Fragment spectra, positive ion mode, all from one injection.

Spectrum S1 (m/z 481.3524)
55.0550 10 C4H7+
57.0706 3 C4H9+
67.0549 10 C5H7+
69.0341 3 C4H5O+
69.0705 12 C5H9+
71.0861 2
79.0548 5 C6H7+
81.0705 15 C6H9+
83.0861 20 C6H11+
93.0704 8 C7H9+
95.0860 14 C7H11+
97.1016 39 C7H13+
107.0859 13 C8H11+
109.1016 8 C8H13+
111.0806 3 C7H11O+
111.1171 3 C8H15+
121.1013 9 C9H13+
123.1170 6 C9H15+
125.0963 56 C8H13O+
133.1011 3 C10H13+
135.0807 6 C9H11O+
135.1169 11 C10H15+
137.1324 2 C10H17+
139.1117 2
143.1067 4 C8H15O2+
149.1325 4 C11H17+
153.0910 3 C9H13O2+
159.1170 2
171.1015 4 C9H15O3+
189.1121 56 C9H17O4+
219.2108 4 C16H27+
227.1277 20 C12H19O4+
237.2211 8 C16H29O+
303.3441 3
449.2314 2
481.3518 100 C28H49O6+ precursor
What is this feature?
Tentative composition C28H49O6+. (p = 0.81). tR 12.4 min.

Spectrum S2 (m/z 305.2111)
58.0658 6
67.0549 4 C5H7+
69.0705 4 C5H9+
81.0705 6 C6H9+
91.0548 19 C7H7+
92.0582 9
93.0703 4 C7H9+
95.0860 7 C7H11+
107.0859 6 C8H11+
109.1014 5 C8H13+
119.0857 4 C9H11+
121.1015 7 C9H13+
131.0859 3 C10H11+
133.1014 6 C10H13+
135.1169 7 C10H15+
145.1013 4 C11H13+
147.1170 4 C11H15+
149.0963 3 C10H13O+
159.1168 5 C12H15+
161.0962 5 C11H13O+
163.1118 4 C11H15O+
163.1482 4 C12H19+
171.1168 4 C13H15+
175.1118 4 C12H15O+
212.2372 9
213.2406 15
218.7813 4
245.1326 3
245.1901 5 C17H25O+
249.1275 3
255.1741 3 C18H23O+
273.1849 22 C18H25O2+
277.1588 4
287.2010 3 C19H27O2+
303.3337 6
305.2112 100 C19H29O3+ precursor
What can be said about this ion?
Composition C19H29O3+; not identified further. (p = 1.00). tR 12.4 min.

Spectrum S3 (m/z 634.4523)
57.0707 12 C4H9+
71.0862 40 C5H11+
85.1018 19 C6H13+
87.0447 15 C4H7O2+
89.0603 80 C4H9O2+
105.0706 4
107.0708 6 C4H11O3+
119.0858 5 C9H11+
121.0651 24 C8H9O+
130.0867 6
131.0704 7 C6H11O3+
133.0861 100 C6H13O3+
135.0809 6 C9H11O+
140.8712 4
147.0807 11 C10H11O+
149.0964 6 C10H13O+
163.1119 5 C11H15O+
165.0910 17 C10H13O2+
175.0966 6 C8H15O4+
177.1123 32 C8H17O4+
191.1064 5 C12H15O2+
209.1175 10 C12H17O3+
211.1337 5 C12H19O3+
221.1387 5 C10H21O5+
239.1496 6 C10H23O6+
247.2058 42 C17H27O+
273.2214 6 C19H29O+
291.2317 54 C19H31O2+
303.3276 6
303.3457 9
317.2466 6
335.2583 14 C21H35O3+
491.2852 10 C24H43O10+
529.3754 4 C29H53O8+
617.4266 25 C33H61O10+
634.4523 9 C33H64NO10+ precursor
What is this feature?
Composition C33H64NO10+; not identified further. (p = 1.00). tR 12.4 min.

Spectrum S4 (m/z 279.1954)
67.0550 4 C5H7+
69.0706 3 C5H9+
81.0705 10 C6H9+
93.0704 4 C7H9+
95.0861 14 C7H11+
97.0653 3 C6H9O+
107.0860 4 C8H11+
109.1017 10 C8H13+
119.0856 3 C9H11+
121.1016 5 C9H13+
123.1171 5 C9H15+
125.0600 9 C7H9O2+
133.1013 4 C10H13+
135.1170 4 C10H15+
137.0963 3 C9H13O+
137.1328 3 C10H17+
139.0753 3 C8H11O2+
143.0704 7 C7H11O3+
145.1013 3 C11H13+
149.1324 3 C11H17+
159.1168 3 C12H15+
209.1328 3 C16H17+
219.0564 4
219.1169 4
223.1481 3
233.1323 4
237.1273 5
251.1433 5
251.1793 3
251.2006 6 C16H27O2+
261.1273 3
261.1635 4
261.1848 4 C17H25O2+
261.2210 4
264.1144 12
279.1955 100 C17H27O3+ precursor
Identity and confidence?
Composition C17H27O3+; not identified further. (p = 0.98). tR 12.4 min.

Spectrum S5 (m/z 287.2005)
93.0703 2 C7H9+
95.0861 2 C7H11+
105.0704 2 C8H9+
117.0701 3 C9H9+
119.0858 3 C9H11+
121.1014 3 C9H13+
131.0856 5 C10H11+
133.1013 3 C10H13+
143.0856 3 C11H11+
145.1014 5 C11H13+
147.1169 3 C11H15+
157.1013 5 C12H13+
159.1170 6 C12H15+
161.1327 3 C12H17+
169.1017 2 C13H13+
171.1169 7 C13H15+
173.1326 5 C13H17+
185.0962 3 C13H13O+
185.1325 6 C14H17+
195.1170 3
199.1120 3 C14H15O+
199.1481 3 C15H19+
209.1324 3 C16H17+
211.1482 5 C16H19+
213.1275 5 C15H17O+
213.1639 19 C16H21+
227.1065 2
227.1431 5 C16H19O+
227.1794 9 C17H23+
237.1638 5 C18H21+
241.1954 3 C18H25+
245.1537 2 C16H21O2+
255.1382 2
255.1745 8 C18H23O+
269.1899 4 C19H25O+
287.2005 100 C19H27O2+ precursor
What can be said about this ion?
Composition C19H27O2+; not identified further. (p = 1.00). tR 12.5 min.

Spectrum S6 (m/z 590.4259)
57.0707 21 C4H9+
71.0863 51 C5H11+
85.1019 27 C6H13+
87.0446 16 C4H7O2+
89.0603 100
95.0861 7 C7H11+
107.0707 6 C4H11O3+
121.0650 32 C8H9O+
121.1013 9 C9H13+
123.0804 6 C8H11O+
130.0866 9
131.0706 12 C6H11O3+
133.0861 94
136.0619 19
147.0805 15 C10H11O+
149.0965 10 C10H13O+
165.0912 23 C10H13O2+
175.1112 7
177.1124 36
188.0567 31 C7H10NO5+
206.0674 7 C7H12NO6+
209.1173 12 C12H17O3+
219.0650 13 C12H11O4+
220.0831 17 C8H14NO6+
244.8372 6
247.2057 37 C17H27O+
248.0779 13 C9H14NO7+
280.1041 96 C10H18NO8+
289.2523 6
291.2317 68 C19H31O2+
303.3404 26
335.2579 10
447.2574 12
558.3260 6
573.4001 25 C31H57O9+
590.4307 7 C31H60NO9+ precursor
What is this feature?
Composition C31H60NO9+; not identified further. Class: Phenol ethers. (p = 1.00). tR 12.5 min.

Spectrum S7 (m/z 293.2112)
67.0550 7 C5H7+
69.0706 5 C5H9+
79.0549 3 C6H7+
81.0706 13 C6H9+
83.0861 3 C6H11+
91.0548 3 C7H7+
93.0705 7 C7H9+
95.0861 13 C7H11+
97.1017 3 C7H13+
105.0704 3 C8H9+
107.0860 6 C8H11+
109.1017 12 C8H13+
119.0858 4 C9H11+
121.1015 10 C9H13+
123.1172 5 C9H15+
131.0856 3 C10H11+
133.1014 6 C10H13+
135.0805 3 C9H11O+
135.1170 7 C10H15+
137.0963 3 C9H13O+
139.0753 3 C8H11O2+
145.1013 4 C11H13+
147.1170 5 C11H15+
149.0962 3 C10H13O+
151.1119 3 C10H15O+
159.1171 3 C12H15+
163.1116 2 C11H15O+
173.1180 3 C9H17O3+
173.1326 3 C13H17+
219.1375 3
229.1952 4 C17H25+
247.2058 8 C17H27O+
265.1588 2
265.2165 6 C17H29O2+
275.2007 14 C18H27O2+
293.2114 100 C18H29O3+ precursor
What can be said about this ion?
Composition C18H29O3+; not identified further. Class: Fatty Acyls. Possibly formed in the source. (p = 1.00). tR 12.5 min.

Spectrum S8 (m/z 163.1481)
55.0551 1
67.0550 1 C5H7+
69.0706 4 C5H9+
79.0549 4 C6H7+
81.0705 10 C6H9+
83.0862 3 C6H11+
91.0550 1
93.0704 13 C7H9+
95.0861 12 C7H11+
105.0339 1
105.0706 1
107.0860 27 C8H11+
109.1015 1
117.0700 1
119.0858 1
121.0650 1
121.1015 26 C9H13+
135.0805 1
135.1170 8 C10H15+
145.1015 1
163.1483 100 C12H19+ precursor
Which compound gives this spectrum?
Composition C12H19+; not identified further. (p = 0.99). tR 12.5 min.

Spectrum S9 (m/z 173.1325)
79.0549 1
81.0704 1
91.0548 1 C7H7+
93.0704 1 C7H9+
95.0861 1
105.0703 2 C8H9+
117.0703 2 C9H9+
119.0859 1 C9H11+
131.0857 19 C10H11+
144.0936 1
145.0652 1
145.1013 9 C11H13+
155.0855 1
158.0725 1
158.1093 2 C12H14+•
171.1170 1
173.1328 100 C13H17+ precursor
What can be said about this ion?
Composition C13H17+; not identified further. (p = 0.99). tR 12.5 min.

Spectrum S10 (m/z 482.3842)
55.0550 1
57.0706 4 C4H9+
67.0549 3
69.0341 1
71.0861 3
79.0548 2
81.0705 2
83.0861 5 C6H11+
85.1017 2
93.0704 2
95.0860 4
97.1016 10 C7H13+
100.1124 1
107.0859 13 C8H11+
109.1015 3
124.1122 7 C8H14N+
125.0963 14 C8H13O+
135.0805 13 C9H11O+
142.1227 10 C8H16NO+
152.1070 2
153.0910 13 C9H13O2+
170.1176 100 C9H16NO2+
171.1017 2
188.1284 8 C9H18NO3+
189.1122 2
221.8701 2
244.1544 1
303.3438 2
482.3837 35 C28H52NO5+ precursor
Annotation?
Tentative composition C28H52NO5+. Another ion of the same compound would help confirm this. (p = 0.72). tR 12.5 min.

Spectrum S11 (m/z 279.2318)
67.0550 24 C5H7+
69.0706 11 C5H9+
81.0705 45 C6H9+
83.0862 10 C6H11+
93.0705 11 C7H9+
95.0861 57 C7H11+
107.0859 14 C8H11+
109.1016 35 C8H13+
111.0444 42 C6H7O2+
119.0859 10 C9H11+
121.1015 17 C9H13+
123.1171 17 C9H15+
125.0600 28 C7H9O2+
129.0548 25
133.1014 11 C10H13+
135.1170 14 C10H15+
137.1325 11 C10H17+
139.0754 20 C8H11O2+
147.1169 11 C11H15+
149.0963 11 C10H13O+
149.1326 13 C11H17+
153.0911 15 C9H13O2+
159.1169 10
165.0910 11 C10H13O2+
167.1068 16 C10H15O2+
179.1064 11 C11H15O2+
181.1223 11 C11H17O2+
223.2055 10 C15H27O+
225.1639 12
233.1898 16 C16H25O+
237.1277 11
243.1742 13
251.1433 12
251.2004 28 C16H27O2+
261.1848 21
279.2313 100 C18H31O2+ precursor
Which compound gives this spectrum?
Composition C18H31O2+; not identified further. (p = 1.00). tR 12.6 min.

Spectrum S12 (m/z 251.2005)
57.0706 2 C4H9+
67.0550 2 C5H7+
69.0705 2 C5H9+
81.0705 5 C6H9+
83.0497 2 C5H7O+
83.0860 2 C6H11+
93.0704 3 C7H9+
95.0861 7 C7H11+
97.0652 2 C6H9O+
107.0859 3 C8H11+
109.1015 3 C8H13+
111.0444 8 C6H7O2+
121.1014 4 C9H13+
123.1171 2 C9H15+
125.0599 7 C7H9O2+
129.0548 6
133.1011 2 C10H13+
135.0803 2 C9H11O+
135.1170 3 C10H15+
139.0753 6 C8H11O2+
145.1011 2
149.0961 2 C10H13O+
153.0910 4 C9H13O2+
167.1065 5 C10H15O2+
181.1014 3
181.1219 3
191.1793 2 C14H23+
195.1167 4
195.1383 2 C12H19O2+
209.1326 6
215.1792 2 C16H23+
223.1116 3
223.1481 4
233.1899 6 C16H25O+
236.1195 3
251.2003 100 C16H27O2+ precursor
What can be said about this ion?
Composition C16H27O2+; not identified further. (p = 1.00). tR 12.6 min.

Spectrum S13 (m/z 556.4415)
57.0708 3
71.0863 2
81.0705 2
87.0448 3
89.0603 100 C4H9O2+
92.0317 2
95.0500 2
104.1206 2
107.0708 6 C4H11O3+
130.0868 8
133.0652 2
133.0861 91 C6H13O3+
177.1122 36 C8H17O4+
195.1019 2
221.1388 6 C10H21O5+
239.1490 2
270.2798 5 C17H36NO+
274.2210 2
283.1756 7 C12H27O7+
303.3308 6
304.2305 2
325.7867 2
327.2022 6 C14H31O8+
332.8611 2
371.2277 68 C16H35O9+
520.4156 8
539.4162 2
556.4485 3 C28H62NO9+ precursor
What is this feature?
Composition C28H62NO9+; not identified further. Class: Organooxygen compounds. (p = 1.00). tR 12.6 min.

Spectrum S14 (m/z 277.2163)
67.0549 3 C5H7+
69.0706 3 C5H9+
79.0548 2 C6H7+
81.0705 6 C6H9+
83.0861 2 C6H11+
93.0704 5 C7H9+
95.0861 7 C7H11+
97.0653 2 C6H9O+
105.0702 2 C8H9+
107.0859 5 C8H11+
109.0651 2 C7H9O+
109.1015 5 C8H13+
119.0858 4 C9H11+
121.1014 6 C9H13+
123.0807 3 C8H11O+
123.1170 3 C9H15+
125.0963 2 C8H13O+
133.1013 5 C10H13+
135.1169 6 C10H15+
137.0959 2 C9H13O+
147.1169 3 C11H15+
149.1325 3 C11H17+
151.1118 4 C10H15O+
161.1325 3 C12H17+
163.1483 2 C12H19+
165.1275 4 C11H17O+
175.1481 3 C13H19+
179.1431 3 C12H19O+
193.1588 2 C13H21O+
207.1380 2 C13H19O2+
231.2108 3 C17H27+
235.1694 2 C15H23O2+
241.1948 2
249.2213 12 C17H29O+
259.2056 5 C18H27O+
277.2163 100 C18H29O2+ precursor
What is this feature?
Composition C18H29O2+; not identified further. (p = 1.00). tR 12.6 min.

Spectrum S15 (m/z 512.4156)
87.1225 6
89.0603 100 C4H9O2+
130.0862 6
133.0861 81 C6H13O3+
166.0882 5
177.1124 24 C8H17O4+
220.2608 16
239.1485 8
303.3439 17
327.2011 79
462.5107 5
What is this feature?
Likely formula C26H54O8 ([M+NH4]+, ion C26H58NO8+). Class: Organooxygen compounds. (p = 0.94). tR 12.6 min.
Ranked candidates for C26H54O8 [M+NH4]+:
  Dodecylheptaglycol, CCCCCCCCCCCCOCCOCCOCCOCCOCCOCCOCCO, p=0.30
  CCCCCCCCCCC(C)OCCOCCOCCOCCOCCOCCOCCO (in silico), p=0.05
  something else, p=0.65

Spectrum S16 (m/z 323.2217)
67.0550 4 C5H7+
81.0705 9 C6H9+
83.0862 5 C6H11+
93.0705 6 C7H9+
95.0861 9 C7H11+
107.0860 5 C8H11+
109.0652 4
109.1016 3
119.0858 5 C9H11+
121.1015 8 C9H13+
123.0805 5 C8H11O+
123.1173 5 C9H15+
133.1014 6 C10H13+
135.1170 5 C10H15+
147.1169 4 C11H15+
159.1168 5 C12H15+
161.0959 3
171.1170 4 C13H15+
193.1225 5 C12H17O2+
207.1169 4 C16H15+
207.1382 7 C13H19O2+
209.1329 4
221.1328 5 C17H17+
235.1483 5 C18H19+
249.1284 5
249.1634 7
263.1436 6
263.1799 9
263.2005 21 C17H27O2+
273.1849 7 C18H25O2+
281.1903 4
291.1953 100 C18H27O3+
291.2325 6
300.0623 13
305.1900 7
323.2214 59 C19H31O4+ precursor
Identity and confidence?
Composition C19H31O4+; not identified further. (p = 1.00). tR 12.7 min.

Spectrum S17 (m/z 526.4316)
54.9199 7
57.0707 31 C4H9+
65.9148 8
71.0862 43 C5H11+
85.1019 41 C6H13+
88.0763 11
89.0603 100
97.1017 7 C7H13+
122.0463 9
130.0868 13
133.0862 96
160.8013 8
177.1125 50
179.1346 8
218.9159 15
221.1380 11
270.2790 99 C17H36NO+
283.1750 14 C12H27O7+
283.2635 86 C18H35O2+
288.2895 8 C17H38NO2+
303.3307 37
303.3514 16
315.2906 14
327.2020 50 C14H31O8+
448.5154 8
490.3505 15
508.4209 18 C27H58NO7+
509.4051 30 C27H57O8+
526.4294 29 C27H60NO8+ precursor
What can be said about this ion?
Composition C27H60NO8+; not identified further. Class: Organooxygen compounds. (p = 0.96). tR 12.7 min.

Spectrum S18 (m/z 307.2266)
55.0550 2 C4H7+
67.0550 8 C5H7+
69.0706 4 C5H9+
71.0498 3 C4H7O+
79.0549 4 C6H7+
81.0705 13 C6H9+
83.0862 4 C6H11+
85.0654 3 C5H9O+
91.0547 2 C7H7+
93.0704 6 C7H9+
95.0861 14 C7H11+
97.0653 3 C6H9O+
97.1017 2 C7H13+
105.0703 3 C8H9+
107.0860 6 C8H11+
109.1016 10 C8H13+
119.0858 4 C9H11+
121.1015 10 C9H13+
123.1171 4 C9H15+
131.0857 3 C10H11+
133.1013 5 C10H13+
135.0806 2 C9H11O+
135.1170 9 C10H15+
145.1012 3 C11H13+
147.1169 5 C11H15+
149.1327 3 C11H17+
151.1119 2 C10H15O+
159.1169 2 C12H15+
161.1325 4 C12H17+
165.1273 2 C11H17O+
243.2108 3 C18H27+
261.2213 6 C18H29O+
275.2005 3 C18H27O2+
279.2319 7 C18H31O2+
289.2160 9 C19H29O2+
307.2266 100 C19H31O3+ precursor
Annotation?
Composition C19H31O3+; not identified further. (p = 1.00). tR 12.7 min.

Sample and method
Listed for the study as a whole: Synechococcus, environmental samples
MS platform: Orbitrap QExactive HF
Preparation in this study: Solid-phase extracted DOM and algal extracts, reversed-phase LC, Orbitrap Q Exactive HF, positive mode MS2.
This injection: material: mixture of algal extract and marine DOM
Dataset: DOM Interlab-LCMS 2021 - lab15
MassIVE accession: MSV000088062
